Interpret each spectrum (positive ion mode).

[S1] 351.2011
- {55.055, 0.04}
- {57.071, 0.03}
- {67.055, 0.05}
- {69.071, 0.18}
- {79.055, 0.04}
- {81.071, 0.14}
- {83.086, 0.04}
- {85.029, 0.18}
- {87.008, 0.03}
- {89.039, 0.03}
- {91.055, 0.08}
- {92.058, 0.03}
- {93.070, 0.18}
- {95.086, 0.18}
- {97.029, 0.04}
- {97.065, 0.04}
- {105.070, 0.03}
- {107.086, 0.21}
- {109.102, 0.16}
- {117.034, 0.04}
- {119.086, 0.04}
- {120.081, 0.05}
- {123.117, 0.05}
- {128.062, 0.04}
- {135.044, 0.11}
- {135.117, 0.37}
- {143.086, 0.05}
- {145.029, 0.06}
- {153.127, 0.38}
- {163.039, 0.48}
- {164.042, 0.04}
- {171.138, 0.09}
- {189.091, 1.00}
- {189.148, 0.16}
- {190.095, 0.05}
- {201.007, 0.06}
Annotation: Composition C16H31O8+; not identified further. Collision energy 27.5.
Annotated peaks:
67.055 C5H7+
69.071 C5H9+
79.055 C6H7+
81.071 C6H9+
83.086 C6H11+
85.029 C4H5O2+
91.055 C7H7+
93.070 C7H9+
95.086 C7H11+
107.086 C8H11+
109.102 C8H13+
117.034 C8H5O+
123.117 C9H15+
135.044 C8H7O2+
135.117 C10H15+
143.086 C11H11+
145.029 C9H5O2+
153.127 C10H17O+ (loss of C6H14O7)
163.039 C9H7O3+ (loss of C7H24O5)
171.138 C10H19O2+ (loss of C6H12O6)
189.091 C12H13O2+ (loss of C4H18O6)
189.148 C10H21O3+ (loss of C6H10O5)

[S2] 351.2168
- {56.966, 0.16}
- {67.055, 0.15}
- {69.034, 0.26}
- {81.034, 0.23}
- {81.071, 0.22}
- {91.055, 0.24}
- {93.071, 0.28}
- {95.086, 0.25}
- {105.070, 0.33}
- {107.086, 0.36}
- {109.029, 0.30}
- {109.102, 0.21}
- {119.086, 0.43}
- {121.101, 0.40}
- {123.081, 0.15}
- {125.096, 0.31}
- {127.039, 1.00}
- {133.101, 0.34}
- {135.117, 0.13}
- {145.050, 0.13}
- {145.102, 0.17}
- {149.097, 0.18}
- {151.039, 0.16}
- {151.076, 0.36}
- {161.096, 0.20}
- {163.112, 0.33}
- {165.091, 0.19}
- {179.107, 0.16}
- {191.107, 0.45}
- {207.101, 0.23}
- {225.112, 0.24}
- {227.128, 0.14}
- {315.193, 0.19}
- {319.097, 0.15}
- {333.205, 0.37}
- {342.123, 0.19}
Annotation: Precursor ion composition C20H31O5+; no structure assigned. Collision energy 27.5.
Annotated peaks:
67.055 C5H7+
69.034 C4H5O+
81.034 C5H5O+
81.071 C6H9+
91.055 C7H7+
93.071 C7H9+
95.086 C7H11+
105.070 C8H9+
107.086 C8H11+
109.029 C6H5O2+
109.102 C8H13+
119.086 C9H11+
121.101 C9H13+
123.081 C8H11O+
125.096 C8H13O+
127.039 C6H7O3+
133.101 C10H13+
135.117 C10H15+
145.050 C6H9O4+
145.102 C11H13+
149.097 C10H13O+
151.039 C8H7O3+
151.076 C9H11O2+
161.096 C11H13O+ (loss of C9H18O4)
163.112 C11H15O+ (loss of C9H16O4)
165.091 C10H13O2+ (loss of C10H18O3)
179.107 C11H15O2+ (loss of C9H16O3)
191.107 C12H15O2+ (loss of C8H16O3)
207.101 C12H15O3+ (loss of C8H16O2)
225.112 C12H17O4+ (loss of C8H14O)
227.128 C12H19O4+ (loss of C8H12O)

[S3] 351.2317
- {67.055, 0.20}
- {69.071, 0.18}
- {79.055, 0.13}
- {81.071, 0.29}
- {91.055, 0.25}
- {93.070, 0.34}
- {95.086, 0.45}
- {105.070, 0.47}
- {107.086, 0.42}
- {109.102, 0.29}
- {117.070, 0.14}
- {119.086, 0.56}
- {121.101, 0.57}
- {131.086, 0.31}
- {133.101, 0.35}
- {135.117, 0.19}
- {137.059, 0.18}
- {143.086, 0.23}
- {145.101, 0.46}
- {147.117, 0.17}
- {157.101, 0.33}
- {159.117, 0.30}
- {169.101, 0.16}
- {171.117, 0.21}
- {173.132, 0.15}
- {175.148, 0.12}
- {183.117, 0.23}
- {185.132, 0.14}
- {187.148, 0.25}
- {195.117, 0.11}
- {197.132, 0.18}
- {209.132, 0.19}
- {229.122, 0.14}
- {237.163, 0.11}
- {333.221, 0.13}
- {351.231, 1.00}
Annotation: Composition C24H31O2+; not identified further. Collision energy 27.5.
Annotated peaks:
67.055 C5H7+
69.071 C5H9+
79.055 C6H7+
81.071 C6H9+
91.055 C7H7+
93.070 C7H9+
95.086 C7H11+
105.070 C8H9+
107.086 C8H11+
109.102 C8H13+
117.070 C9H9+
119.086 C9H11+
121.101 C9H13+
131.086 C10H11+
133.101 C10H13+
135.117 C10H15+
137.059 C8H9O2+
143.086 C11H11+
145.101 C11H13+
147.117 C11H15+
157.101 C12H13+ (loss of C12H18O2)
159.117 C12H15+ (loss of C12H16O2)
169.101 C13H13+ (loss of C11H18O2)
171.117 C13H15+ (loss of C11H16O2)
173.132 C13H17+ (loss of C11H14O2)
175.148 C13H19+ (loss of C11H12O2)
183.117 C14H15+ (loss of C10H16O2)
185.132 C14H17+ (loss of C10H14O2)
187.148 C14H19+ (loss of C10H12O2)
195.117 C15H15+ (loss of C9H16O2)
197.132 C15H17+ (loss of C9H14O2)
209.132 C16H17+ (loss of C8H14O2)
237.163 C18H21+ (loss of C6H10O2)
333.221 C24H29O+ (loss of H2O)
351.231 C24H31O2+ precursor

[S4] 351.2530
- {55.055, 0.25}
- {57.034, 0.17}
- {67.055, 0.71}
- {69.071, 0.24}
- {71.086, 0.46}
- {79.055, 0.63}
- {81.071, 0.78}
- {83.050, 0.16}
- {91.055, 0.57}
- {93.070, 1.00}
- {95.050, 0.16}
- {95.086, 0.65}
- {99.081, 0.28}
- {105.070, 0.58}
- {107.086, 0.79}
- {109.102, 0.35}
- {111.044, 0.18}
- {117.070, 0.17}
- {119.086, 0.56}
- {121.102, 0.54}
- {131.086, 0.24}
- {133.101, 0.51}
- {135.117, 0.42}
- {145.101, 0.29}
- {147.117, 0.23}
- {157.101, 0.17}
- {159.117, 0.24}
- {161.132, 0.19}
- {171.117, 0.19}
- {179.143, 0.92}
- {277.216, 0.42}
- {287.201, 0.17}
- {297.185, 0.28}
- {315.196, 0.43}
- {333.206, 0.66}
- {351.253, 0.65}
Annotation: Composition C21H35O4+; not identified further. Collision energy 27.5.
Annotated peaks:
55.055 C4H7+
57.034 C3H5O+
67.055 C5H7+
69.071 C5H9+
71.086 C5H11+
79.055 C6H7+
81.071 C6H9+
83.050 C5H7O+
91.055 C7H7+
93.070 C7H9+
95.050 C6H7O+
95.086 C7H11+
99.081 C6H11O+
105.070 C8H9+
107.086 C8H11+
109.102 C8H13+
111.044 C6H7O2+
117.070 C9H9+
119.086 C9H11+
121.102 C9H13+
131.086 C10H11+
133.101 C10H13+
135.117 C10H15+
145.101 C11H13+
147.117 C11H15+
157.101 C12H13+ (loss of C9H22O4)
159.117 C12H15+ (loss of C9H20O4)
161.132 C12H17+ (loss of C9H18O4)
171.117 C13H15+ (loss of C8H20O4)
179.143 C12H19O+ (loss of C9H16O3)
277.216 C18H29O2+ (loss of C3H6O2)
287.201 C19H27O2+ (loss of C2H8O2)
351.253 C21H35O4+ precursor

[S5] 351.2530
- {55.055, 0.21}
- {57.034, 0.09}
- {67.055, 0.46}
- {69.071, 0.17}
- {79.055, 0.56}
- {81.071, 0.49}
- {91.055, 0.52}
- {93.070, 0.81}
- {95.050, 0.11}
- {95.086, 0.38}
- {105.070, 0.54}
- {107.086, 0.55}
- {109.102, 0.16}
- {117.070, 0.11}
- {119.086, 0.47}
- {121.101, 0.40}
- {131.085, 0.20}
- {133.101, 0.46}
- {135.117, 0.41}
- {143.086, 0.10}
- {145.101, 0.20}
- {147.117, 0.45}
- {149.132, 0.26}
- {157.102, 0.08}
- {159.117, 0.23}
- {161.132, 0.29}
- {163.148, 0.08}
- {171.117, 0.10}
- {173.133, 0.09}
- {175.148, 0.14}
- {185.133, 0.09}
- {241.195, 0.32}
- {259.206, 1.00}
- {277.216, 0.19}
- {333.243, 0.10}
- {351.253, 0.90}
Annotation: Composition C21H35O4+; not identified further. Collision energy 27.5.
Annotated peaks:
55.055 C4H7+
57.034 C3H5O+
67.055 C5H7+
69.071 C5H9+
79.055 C6H7+
81.071 C6H9+
91.055 C7H7+
93.070 C7H9+
95.050 C6H7O+
95.086 C7H11+
105.070 C8H9+
107.086 C8H11+
109.102 C8H13+
117.070 C9H9+
119.086 C9H11+
121.101 C9H13+
131.085 C10H11+
133.101 C10H13+
135.117 C10H15+
143.086 C11H11+
145.101 C11H13+
147.117 C11H15+
149.132 C11H17+
157.102 C12H13+ (loss of C9H22O4)
159.117 C12H15+ (loss of C9H20O4)
161.132 C12H17+ (loss of C9H18O4)
163.148 C12H19+ (loss of C9H16O4)
171.117 C13H15+ (loss of C8H20O4)
173.133 C13H17+ (loss of C8H18O4)
175.148 C13H19+ (loss of C8H16O4)
185.133 C14H17+ (loss of C7H18O4)
241.195 C18H25+ (loss of C3H10O4)
259.206 C18H27O+ (loss of C3H8O3)
277.216 C18H29O2+ (loss of C3H6O2)
333.243 C21H33O3+ (loss of H2O)
351.253 C21H35O4+ precursor

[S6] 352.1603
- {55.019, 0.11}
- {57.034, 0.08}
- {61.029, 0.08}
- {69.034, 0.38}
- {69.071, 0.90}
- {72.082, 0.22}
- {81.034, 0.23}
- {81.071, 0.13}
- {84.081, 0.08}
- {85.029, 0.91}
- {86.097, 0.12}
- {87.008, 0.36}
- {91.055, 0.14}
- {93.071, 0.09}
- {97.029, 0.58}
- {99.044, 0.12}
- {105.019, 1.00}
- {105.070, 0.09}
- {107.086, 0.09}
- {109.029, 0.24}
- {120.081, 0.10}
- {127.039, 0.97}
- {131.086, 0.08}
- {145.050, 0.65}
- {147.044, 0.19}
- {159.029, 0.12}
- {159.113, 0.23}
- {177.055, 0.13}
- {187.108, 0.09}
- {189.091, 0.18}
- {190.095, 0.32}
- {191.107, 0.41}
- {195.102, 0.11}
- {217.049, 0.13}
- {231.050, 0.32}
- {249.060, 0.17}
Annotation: Composition C14H26NO9+; not identified further. Collision energy 27.5.
Annotated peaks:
55.019 C3H3O+
57.034 C3H5O+
61.029 C2H5O2+
69.034 C4H5O+
69.071 C5H9+
81.034 C5H5O+
81.071 C6H9+
85.029 C4H5O2+
87.008 C3H3O3+
91.055 C7H7+
93.071 C7H9+
97.029 C5H5O2+
99.044 C5H7O2+
105.019 C3H5O4+
105.070 C8H9+
107.086 C8H11+
109.029 C6H5O2+
127.039 C6H7O3+
131.086 C10H11+
145.050 C6H9O4+
147.044 C9H7O2+
159.029 C6H7O5+ (loss of C8H19NO4)
177.055 C10H9O3+ (loss of C4H17NO6)
189.091 C12H13O2+ (loss of C2H13NO7)
191.107 C12H15O2+ (loss of C2H11NO7)
195.102 C11H15O3+ (loss of C3H11NO6)
249.060 C9H13O8+ (loss of C5H13NO)

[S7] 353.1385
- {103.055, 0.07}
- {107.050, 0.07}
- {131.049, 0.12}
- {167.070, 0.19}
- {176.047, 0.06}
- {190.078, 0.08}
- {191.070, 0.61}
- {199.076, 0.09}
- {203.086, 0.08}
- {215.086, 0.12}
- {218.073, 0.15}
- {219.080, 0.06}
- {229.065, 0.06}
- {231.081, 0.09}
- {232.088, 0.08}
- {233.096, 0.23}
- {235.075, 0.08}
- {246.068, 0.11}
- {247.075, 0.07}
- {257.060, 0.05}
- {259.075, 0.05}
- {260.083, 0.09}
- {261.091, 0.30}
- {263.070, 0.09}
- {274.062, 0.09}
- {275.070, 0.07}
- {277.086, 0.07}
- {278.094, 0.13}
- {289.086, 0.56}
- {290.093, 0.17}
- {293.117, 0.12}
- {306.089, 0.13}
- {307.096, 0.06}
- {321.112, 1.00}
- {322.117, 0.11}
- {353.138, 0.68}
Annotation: Composition C21H21O5+; not identified further. Collision energy 27.5.
Annotated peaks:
103.055 C8H7+
107.050 C7H7O+
131.049 C9H7O+
167.070 C9H11O3+ (loss of C12H10O2)
191.070 C11H11O3+ (loss of C10H10O2)
199.076 C13H11O2+ (loss of C8H10O3)
203.086 C16H11+ (loss of C5H10O5)
215.086 C17H11+ (loss of C4H10O5)
218.073 C16H10O+•
219.080 C16H11O+ (loss of C5H10O4)
231.081 C17H11O+ (loss of C4H10O4)
233.096 C17H13O+ (loss of C4H8O4)
235.075 C16H11O2+ (loss of C5H10O3)
246.068 C17H10O2+•
247.075 C17H11O2+ (loss of C4H10O3)
259.075 C18H11O2+ (loss of C3H10O3)
261.091 C18H13O2+ (loss of C3H8O3)
263.070 C17H11O3+ (loss of C4H10O2)
275.070 C18H11O3+ (loss of C3H10O2)
277.086 C18H13O3+ (loss of C3H8O2)
278.094 C18H14O3+•
289.086 C19H13O3+ (loss of C2H8O2)
293.117 C19H17O3+ (loss of C2H4O2)
306.089 C19H14O4+•
321.112 C20H17O4+ (loss of CH4O)
353.138 C21H21O5+ precursor

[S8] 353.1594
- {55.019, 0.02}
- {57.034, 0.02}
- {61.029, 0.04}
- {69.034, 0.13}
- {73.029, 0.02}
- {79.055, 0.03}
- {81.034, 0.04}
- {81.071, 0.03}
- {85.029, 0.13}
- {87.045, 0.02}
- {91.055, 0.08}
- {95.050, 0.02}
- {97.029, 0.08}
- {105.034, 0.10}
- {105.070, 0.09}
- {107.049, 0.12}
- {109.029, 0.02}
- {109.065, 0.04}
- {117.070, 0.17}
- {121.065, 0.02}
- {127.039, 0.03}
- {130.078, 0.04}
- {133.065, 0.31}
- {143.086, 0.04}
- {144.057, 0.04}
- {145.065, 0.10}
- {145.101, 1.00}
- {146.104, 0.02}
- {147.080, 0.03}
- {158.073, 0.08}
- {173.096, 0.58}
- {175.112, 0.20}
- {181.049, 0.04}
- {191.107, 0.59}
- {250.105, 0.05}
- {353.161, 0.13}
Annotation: Composition C18H25O7+; not identified further. Collision energy 27.5.
Annotated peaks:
69.034 C4H5O+
81.034 C5H5O+
85.029 C4H5O2+
91.055 C7H7+
97.029 C5H5O2+
105.034 C7H5O+
105.070 C8H9+
107.049 C7H7O+
109.065 C7H9O+
117.070 C9H9+
133.065 C9H9O+
143.086 C11H11+
145.065 C10H9O+
145.101 C11H13+
173.096 C12H13O+ (loss of C6H12O6)
175.112 C12H15O+ (loss of C6H10O6)
191.107 C12H15O2+ (loss of C6H10O5)
353.161 C18H25O7+ precursor

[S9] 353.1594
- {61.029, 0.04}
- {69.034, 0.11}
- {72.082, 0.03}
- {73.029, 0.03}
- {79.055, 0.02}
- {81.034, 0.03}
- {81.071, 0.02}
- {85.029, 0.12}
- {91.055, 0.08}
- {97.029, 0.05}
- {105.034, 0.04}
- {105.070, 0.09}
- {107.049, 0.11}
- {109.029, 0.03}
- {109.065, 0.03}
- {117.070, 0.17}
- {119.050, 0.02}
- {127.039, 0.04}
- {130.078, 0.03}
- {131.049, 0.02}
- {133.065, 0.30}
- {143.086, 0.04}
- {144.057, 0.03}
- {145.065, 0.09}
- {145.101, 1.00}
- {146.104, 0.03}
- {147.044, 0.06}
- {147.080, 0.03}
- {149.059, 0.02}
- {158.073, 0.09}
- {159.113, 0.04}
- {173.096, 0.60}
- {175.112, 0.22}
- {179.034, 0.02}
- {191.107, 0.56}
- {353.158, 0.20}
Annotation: Composition C18H25O7+; not identified further. Collision energy 27.5.
Annotated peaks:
69.034 C4H5O+
85.029 C4H5O2+
91.055 C7H7+
97.029 C5H5O2+
105.034 C7H5O+
105.070 C8H9+
107.049 C7H7O+
117.070 C9H9+
133.065 C9H9O+
145.065 C10H9O+
145.101 C11H13+
147.044 C9H7O2+
173.096 C12H13O+ (loss of C6H12O6)
175.112 C12H15O+ (loss of C6H10O6)
191.107 C12H15O2+ (loss of C6H10O5)
353.158 C18H25O7+ precursor

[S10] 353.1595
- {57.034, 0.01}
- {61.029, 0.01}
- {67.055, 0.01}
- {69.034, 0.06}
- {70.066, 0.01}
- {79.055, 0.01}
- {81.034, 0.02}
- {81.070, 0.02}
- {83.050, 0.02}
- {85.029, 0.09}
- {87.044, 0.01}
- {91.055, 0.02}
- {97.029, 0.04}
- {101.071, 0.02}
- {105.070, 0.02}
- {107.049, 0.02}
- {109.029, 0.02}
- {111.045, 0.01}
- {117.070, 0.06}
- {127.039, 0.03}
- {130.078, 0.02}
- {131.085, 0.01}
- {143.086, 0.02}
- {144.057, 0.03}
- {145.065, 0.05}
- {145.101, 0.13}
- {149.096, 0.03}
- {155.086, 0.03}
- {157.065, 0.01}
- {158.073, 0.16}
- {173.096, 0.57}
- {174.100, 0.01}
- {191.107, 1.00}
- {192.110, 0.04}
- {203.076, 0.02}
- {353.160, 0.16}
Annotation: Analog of sec-o-Glucosylhamaudol (Cc1cc(=O)c2c(O)c3c(cc2o1)OC(C)(C)C(OC1OC(CO)C(O)C(O)C1O)C3); mass difference -86.0004, -C3H2O3. So [M+H]+ of C18H24O7. Treat the relationship as a lead only. Collision energy 27.5.
Annotated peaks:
57.034 C3H5O+
61.029 C2H5O2+
69.034 C4H5O+
81.034 C5H5O+
85.029 C4H5O2+
91.055 C7H7+
97.029 C5H5O2+
107.049 C7H7O+
117.070 C9H9+
127.039 C6H7O3+
131.085 C10H11+
145.065 C10H9O+
145.101 C11H13+
155.086 C12H11+ (loss of C6H14O7)
158.073 C11H10O+•
173.096 C12H13O+ (loss of C6H12O6)
191.107 C12H15O2+ (loss of C6H10O5)
353.160 C18H25O7+ precursor

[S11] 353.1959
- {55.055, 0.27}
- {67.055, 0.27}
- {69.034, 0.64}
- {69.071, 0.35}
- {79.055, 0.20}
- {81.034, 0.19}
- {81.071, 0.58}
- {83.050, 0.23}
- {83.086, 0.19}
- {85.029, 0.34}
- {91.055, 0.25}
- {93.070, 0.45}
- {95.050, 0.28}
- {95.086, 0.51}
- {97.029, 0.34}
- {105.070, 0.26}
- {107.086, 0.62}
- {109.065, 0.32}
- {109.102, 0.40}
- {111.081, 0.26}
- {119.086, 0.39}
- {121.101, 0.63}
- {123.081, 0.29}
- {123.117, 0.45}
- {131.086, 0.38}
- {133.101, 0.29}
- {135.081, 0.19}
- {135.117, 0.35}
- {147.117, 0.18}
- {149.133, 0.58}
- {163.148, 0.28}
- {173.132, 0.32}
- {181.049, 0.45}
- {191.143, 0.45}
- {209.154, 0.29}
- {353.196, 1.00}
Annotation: Composition C19H29O6+; not identified further. Collision energy 27.5.
Annotated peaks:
55.055 C4H7+
67.055 C5H7+
69.034 C4H5O+
69.071 C5H9+
79.055 C6H7+
81.034 C5H5O+
81.071 C6H9+
83.050 C5H7O+
83.086 C6H11+
85.029 C4H5O2+
91.055 C7H7+
93.070 C7H9+
95.050 C6H7O+
95.086 C7H11+
97.029 C5H5O2+
105.070 C8H9+
107.086 C8H11+
109.065 C7H9O+
109.102 C8H13+
111.081 C7H11O+
119.086 C9H11+
121.101 C9H13+
123.081 C8H11O+
123.117 C9H15+
131.086 C10H11+
133.101 C10H13+
135.081 C9H11O+
135.117 C10H15+
147.117 C11H15+
149.133 C11H17+
163.148 C12H19+ (loss of C7H10O6)
173.132 C13H17+ (loss of C6H12O6)
181.049 C9H9O4+ (loss of C10H20O2)
191.143 C13H19O+ (loss of C6H10O5)
209.154 C13H21O2+ (loss of C6H8O4)
353.196 C19H29O6+ precursor

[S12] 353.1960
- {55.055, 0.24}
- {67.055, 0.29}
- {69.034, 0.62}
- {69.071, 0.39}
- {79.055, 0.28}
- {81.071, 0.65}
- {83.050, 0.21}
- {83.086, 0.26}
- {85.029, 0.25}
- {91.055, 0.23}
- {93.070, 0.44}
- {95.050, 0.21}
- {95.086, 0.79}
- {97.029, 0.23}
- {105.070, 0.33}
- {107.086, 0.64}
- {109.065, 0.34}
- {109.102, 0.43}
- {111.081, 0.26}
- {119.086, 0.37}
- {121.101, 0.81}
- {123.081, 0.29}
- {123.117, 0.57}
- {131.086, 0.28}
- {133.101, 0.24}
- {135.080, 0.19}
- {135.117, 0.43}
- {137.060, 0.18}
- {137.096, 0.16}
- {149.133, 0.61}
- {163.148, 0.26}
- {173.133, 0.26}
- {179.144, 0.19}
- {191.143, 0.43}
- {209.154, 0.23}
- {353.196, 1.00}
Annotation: Composition C19H29O6+; not identified further. Collision energy 27.5.
Annotated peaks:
55.055 C4H7+
67.055 C5H7+
69.034 C4H5O+
69.071 C5H9+
79.055 C6H7+
81.071 C6H9+
83.050 C5H7O+
83.086 C6H11+
85.029 C4H5O2+
91.055 C7H7+
93.070 C7H9+
95.050 C6H7O+
95.086 C7H11+
97.029 C5H5O2+
105.070 C8H9+
107.086 C8H11+
109.065 C7H9O+
109.102 C8H13+
111.081 C7H11O+
119.086 C9H11+
121.101 C9H13+
123.081 C8H11O+
123.117 C9H15+
131.086 C10H11+
133.101 C10H13+
135.080 C9H11O+
135.117 C10H15+
137.060 C8H9O2+
137.096 C9H13O+
149.133 C11H17+
163.148 C12H19+ (loss of C7H10O6)
173.133 C13H17+ (loss of C6H12O6)
179.144 C12H19O+ (loss of C7H10O5)
191.143 C13H19O+ (loss of C6H10O5)
209.154 C13H21O2+ (loss of C6H8O4)
353.196 C19H29O6+ precursor

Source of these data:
Organism listed for the study: Solidago canadensis
Mass spectrometer: Q Exactive
Study: Reference metabolome of Solidago canadensis, several tissues, redundant spectra removed
